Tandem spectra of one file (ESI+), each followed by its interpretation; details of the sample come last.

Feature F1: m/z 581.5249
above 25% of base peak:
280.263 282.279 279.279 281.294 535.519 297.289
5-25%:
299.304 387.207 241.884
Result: Tentative composition C35H69N2O4+. It comes off at 214 s.
Peak assignments: m/z 535.519 C34H67N2O2+ (CH2O2 lost); m/z 297.289 C18H37N2O+; m/z 282.279 C18H36NO+; m/z 281.294 C18H37N2+; m/z 280.263 C18H34NO+; m/z 279.279 C18H35N2+

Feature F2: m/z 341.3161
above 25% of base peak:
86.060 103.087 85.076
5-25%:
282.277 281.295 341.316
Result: Likely formula C20H40N2O2 ([M+H]+, ion C20H41N2O2+). It comes off at 163 s.
Candidates for C20H40N2O2 [M+H]+, with the chance of each: 0.20 CCCCCCCCCCCCCCCC(=O)NCCNC(C)=O (in silico); 0.80 other
Peak assignments: m/z 341.316 precursor; m/z 281.295 C18H37N2+ (C2H4O2 lost); m/z 103.087 C4H11N2O+; m/z 86.060 C4H8NO+; m/z 85.076 C4H9N2+

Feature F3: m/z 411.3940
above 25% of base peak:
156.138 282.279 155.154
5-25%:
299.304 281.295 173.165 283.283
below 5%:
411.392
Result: Likely formula C25H50N2O2 ([M+H]+, ion C25H51N2O2+). Likely class: Fatty Acyls. It comes off at 180 s.
Candidates for C25H50N2O2 [M+H]+, with the chance of each: 0.13 CCCCCCCCCCCCCCCC(=O)NCCNC(=O)CCCCCC (in silico); 0.87 other
Peak assignments: m/z 411.392 precursor; m/z 282.279 C18H36NO+; m/z 281.295 C18H37N2+; m/z 173.165 C9H21N2O+; m/z 156.138 C9H18NO+; m/z 155.154 C9H19N2+

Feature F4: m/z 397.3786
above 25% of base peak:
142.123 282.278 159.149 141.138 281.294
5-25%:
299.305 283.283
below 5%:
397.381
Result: Likely formula C24H48N2O2 ([M+H]+, ion C24H49N2O2+). It comes off at 175 s.
Candidates for C24H48N2O2 [M+H]+, with the chance of each: 0.13 CCCCCCCCCCCCCCCC(=O)NCCNC(=O)CCCCC (in silico); 0.87 other
Peak assignments: m/z 397.381 precursor; m/z 299.305 C18H39N2O+ (C6H10O lost); m/z 282.278 C18H36NO+; m/z 281.294 C18H37N2+; m/z 159.149 C8H19N2O+; m/z 142.123 C8H16NO+; m/z 141.138 C8H17N2+

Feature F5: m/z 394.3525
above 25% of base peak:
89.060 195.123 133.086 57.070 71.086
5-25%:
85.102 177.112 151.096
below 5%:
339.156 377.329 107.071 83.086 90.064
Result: Likely formula C21H44O5 ([M+NH4]+, ion C21H48NO5+). Likely class: Organooxygen compounds. It comes off at 164 s.
Candidates for C21H44O5 [M+NH4]+, with the chance of each: 0.30 2-[2-[2-(2-tridecoxyethoxy)ethoxy]ethoxy]ethanol, CCCCCCCCCCCCCOCCOCCOCCOCCO; 0.05 2-[2-[2-[2-(11-methyldodecoxy)ethoxy]ethoxy]ethoxy]ethanol, CC(C)CCCCCCCCCCOCCOCCOCCOCCO; 0.65 other
Peak assignments: m/z 195.123 C8H19O5+; m/z 151.096 C6H15O4+; m/z 107.071 C4H11O3+; m/z 85.102 C6H13+; m/z 83.086 C6H11+; m/z 71.086 C5H11+; m/z 57.070 C4H9+

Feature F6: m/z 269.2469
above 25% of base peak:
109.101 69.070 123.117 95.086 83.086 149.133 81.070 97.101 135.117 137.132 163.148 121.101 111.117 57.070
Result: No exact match. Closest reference: FA 16:1 ([M+H]+ 255.2319), shifted by +14.0157 (+CH2). That gives C17H32O2 ([M+H]+). Most simply one more CH2 (methylated form or homolog), position undetermined. The formula is firmer than the structure. It comes off at 157 s.
Peak assignments: m/z 137.132 C10H17+; m/z 135.117 C10H15+; m/z 123.117 C9H15+; m/z 121.101 C9H13+; m/z 111.117 C8H15+; m/z 109.101 C8H13+; m/z 97.101 C7H13+; m/z 95.086 C7H11+; m/z 83.086 C6H11+; m/z 81.070 C6H9+; m/z 69.070 C5H9+; m/z 57.070 C4H9+

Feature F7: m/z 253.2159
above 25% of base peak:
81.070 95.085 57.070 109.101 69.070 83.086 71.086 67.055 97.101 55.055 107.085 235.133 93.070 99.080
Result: Level 3: related to FA 18:1, with -C2H6 (-30.0470 Da). That gives C16H28O2 ([M+H]+). Treat the relationship as a lead only. It comes off at 153 s.
Peak assignments: m/z 109.101 C8H13+; m/z 107.085 C8H11+; m/z 99.080 C6H11O+; m/z 97.101 C7H13+; m/z 95.085 C7H11+; m/z 93.070 C7H9+; m/z 83.086 C6H11+; m/z 81.070 C6H9+; m/z 71.086 C5H11+; m/z 69.070 C5H9+; m/z 67.055 C5H7+; m/z 57.070 C4H9+; m/z 55.055 C4H7+

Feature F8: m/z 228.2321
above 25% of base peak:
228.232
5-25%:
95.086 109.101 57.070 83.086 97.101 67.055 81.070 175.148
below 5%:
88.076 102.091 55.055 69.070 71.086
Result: Likely formula C14H29NO ([M+H]+, ion C14H30NO+). It comes off at 160 s.
Peak assignments: m/z 228.232 precursor; m/z 109.101 C8H13+; m/z 102.091 C5H12NO+; m/z 97.101 C7H13+; m/z 95.086 C7H11+; m/z 88.076 C4H10NO+; m/z 83.086 C6H11+; m/z 81.070 C6H9+; m/z 71.086 C5H11+; m/z 69.070 C5H9+; m/z 67.055 C5H7+; m/z 57.070 C4H9+; m/z 55.055 C4H7+

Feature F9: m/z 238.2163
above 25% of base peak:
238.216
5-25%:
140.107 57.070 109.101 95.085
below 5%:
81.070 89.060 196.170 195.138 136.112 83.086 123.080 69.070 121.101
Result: Tentative composition C15H28NO+. It comes off at 146 s.
Peak assignments: m/z 238.216 precursor; m/z 196.170 C12H22NO+ (C3H6 lost); m/z 140.107 C8H14NO+ (C7H14 lost); m/z 136.112 C9H14N+; m/z 123.080 C8H11O+; m/z 121.101 C9H13+; m/z 109.101 C8H13+; m/z 95.085 C7H11+; m/z 83.086 C6H11+; m/z 81.070 C6H9+; m/z 69.070 C5H9+; m/z 57.070 C4H9+

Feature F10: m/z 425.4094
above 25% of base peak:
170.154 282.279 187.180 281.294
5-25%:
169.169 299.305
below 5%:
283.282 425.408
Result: Likely formula C26H52N2O2 ([M+H]+, ion C26H53N2O2+). It comes off at 185 s.
Candidates for C26H52N2O2 [M+H]+, with the chance of each: 0.20 CCCCCCCCCCCCCCCC(=O)NCCNC(=O)CCCCCCC (in silico); 0.80 other
Peak assignments: m/z 425.408 precursor; m/z 299.305 C18H39N2O+; m/z 282.279 C18H36NO+; m/z 187.180 C10H23N2O+; m/z 170.154 C10H20NO+; m/z 169.169 C10H21N2+

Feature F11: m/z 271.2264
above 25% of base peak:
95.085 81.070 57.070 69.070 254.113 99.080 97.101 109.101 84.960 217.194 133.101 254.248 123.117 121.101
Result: Composition C16H31O3+; not identified further. It comes off at 153 s.
Peak assignments: m/z 217.194 C16H25+ (3 H2O lost); m/z 133.101 C10H13+; m/z 123.117 C9H15+; m/z 121.101 C9H13+; m/z 109.101 C8H13+; m/z 99.080 C6H11O+; m/z 97.101 C7H13+; m/z 95.085 C7H11+; m/z 81.070 C6H9+; m/z 69.070 C5H9+; m/z 57.070 C4H9+

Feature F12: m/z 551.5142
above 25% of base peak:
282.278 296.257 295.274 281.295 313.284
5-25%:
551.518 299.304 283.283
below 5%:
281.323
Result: Tentative composition C34H67N2O3+. It comes off at 201 s.
Peak assignments: m/z 551.518 precursor; m/z 313.284 C18H37N2O2+; m/z 299.304 C18H39N2O+; m/z 296.257 C18H34NO2+; m/z 295.274 C18H35N2O+; m/z 282.278 C18H36NO+; m/z 281.295 C18H37N2+

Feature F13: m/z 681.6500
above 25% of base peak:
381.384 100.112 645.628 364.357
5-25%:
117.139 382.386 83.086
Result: Composition C42H85N2O4+; not identified further. It comes off at 193 s.
Peak assignments: m/z 645.628 C42H81N2O2+ (2 H2O lost); m/z 381.384 C24H49N2O+; m/z 364.357 C24H46NO+; m/z 117.139 C6H17N2+; m/z 100.112 C6H14N+; m/z 83.086 C6H11+

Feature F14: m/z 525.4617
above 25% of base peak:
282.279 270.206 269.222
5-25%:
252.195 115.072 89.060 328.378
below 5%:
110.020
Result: Tentative composition C31H61N2O4+. It comes off at 175 s.
Peak assignments: m/z 282.279 C18H36NO+; m/z 270.206 C15H28NO3+; m/z 269.222 C15H29N2O2+; m/z 252.195 C15H26NO2+

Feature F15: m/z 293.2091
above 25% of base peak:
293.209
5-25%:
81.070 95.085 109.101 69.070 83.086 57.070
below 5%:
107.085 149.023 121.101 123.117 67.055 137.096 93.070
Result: Composition C16H30NaO3+; not identified further. This ion alone may not settle the call. It comes off at 152 s.
Peak assignments: m/z 293.209 precursor; m/z 137.096 C9H13O+; m/z 123.117 C9H15+; m/z 121.101 C9H13+; m/z 109.101 C8H13+; m/z 107.085 C8H11+; m/z 95.085 C7H11+; m/z 93.070 C7H9+; m/z 83.086 C6H11+; m/z 81.070 C6H9+; m/z 69.070 C5H9+; m/z 67.055 C5H7+; m/z 57.070 C4H9+

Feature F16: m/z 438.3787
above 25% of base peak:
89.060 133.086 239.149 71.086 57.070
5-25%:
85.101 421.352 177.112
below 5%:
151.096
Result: Likely formula C23H48O6 ([M+NH4]+, ion C23H52NO6+). Likely class: Organooxygen compounds. It comes off at 163 s.
Candidates for C23H48O6 [M+NH4]+, with the chance of each: 0.30 2-[2-[2-[2-(2-tridecoxyethoxy)ethoxy]ethoxy]ethoxy]ethanol, CCCCCCCCCCCCCOCCOCCOCCOCCOCCO; 0.70 other
Peak assignments: m/z 421.352 C23H49O6+ (NH3 lost); m/z 239.149 C10H23O6+; m/z 151.096 C6H15O4+; m/z 85.101 C6H13+; m/z 71.086 C5H11+; m/z 57.070 C4H9+

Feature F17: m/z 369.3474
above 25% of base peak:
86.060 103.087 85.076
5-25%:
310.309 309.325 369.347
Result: Likely formula C22H44N2O2 ([M+H]+, ion C22H45N2O2+). It comes off at 174 s.
Candidates for C22H44N2O2 [M+H]+, with the chance of each: 0.17 CCCCCCCCCCCCCCCCCC(=O)NCCNC(C)=O (in silico); 0.83 other
Peak assignments: m/z 369.347 precursor; m/z 309.325 C20H41N2+ (C2H4O2 lost); m/z 103.087 C4H11N2O+; m/z 86.060 C4H8NO+; m/z 85.076 C4H9N2+

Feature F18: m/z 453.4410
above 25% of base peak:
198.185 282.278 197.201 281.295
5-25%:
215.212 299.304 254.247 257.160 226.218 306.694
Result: Likely formula C28H56N2O2 ([M+H]+, ion C28H57N2O2+). It comes off at 202 s.
Candidates for C28H56N2O2 [M+H]+, with the chance of each: 0.21 CCCCCCCCCCCCCCCC(=O)NCCNC(=O)CCCCCCCCC (in silico); 0.79 other
Peak assignments: m/z 299.304 C18H39N2O+; m/z 282.278 C18H36NO+; m/z 281.295 C18H37N2+; m/z 254.247 C16H32NO+; m/z 215.212 C12H27N2O+; m/z 198.185 C12H24NO+; m/z 197.201 C12H25N2+

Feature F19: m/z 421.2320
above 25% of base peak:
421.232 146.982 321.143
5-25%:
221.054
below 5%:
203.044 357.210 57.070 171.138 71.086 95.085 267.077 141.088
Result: [M+Na]+ of Tri(butoxyethyl)phosphate (C18H39O7P); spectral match. CCCCOCCOP(=O)(OCCOCCCC)OCCOCCCC. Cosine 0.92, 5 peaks. It comes off at 156 s.
Peak assignments: m/z 421.232 precursor; m/z 321.143 C12H27NaO6P+; m/z 221.054 C6H15NaO5P+; m/z 203.044 C6H13NaO4P+; m/z 146.982 C2H5NaO4P+; m/z 141.088 C6H14NaO2+

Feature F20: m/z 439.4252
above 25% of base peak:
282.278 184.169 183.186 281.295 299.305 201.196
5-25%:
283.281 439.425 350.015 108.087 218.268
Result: Likely formula C27H54N2O2 ([M+H]+, ion C27H55N2O2+). Likely class: Fatty Acyls. It comes off at 194 s.
Candidates for C27H54N2O2 [M+H]+, with the chance of each: 0.17 CCCCCCCCCCCCCCCC(=O)NCCNC(=O)CCCCCCCC (in silico); 0.83 other
Peak assignments: m/z 439.425 precursor; m/z 299.305 C18H39N2O+; m/z 282.278 C18H36NO+; m/z 281.295 C18H37N2+; m/z 201.196 C11H25N2O+; m/z 184.169 C11H22NO+; m/z 183.186 C11H23N2+

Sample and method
Acquired on: Q Exactive
Sample metadata: method: C18 reverse phase, positive mode, Q Exactive; run type: blank
Data set: ONR Primary - Stool
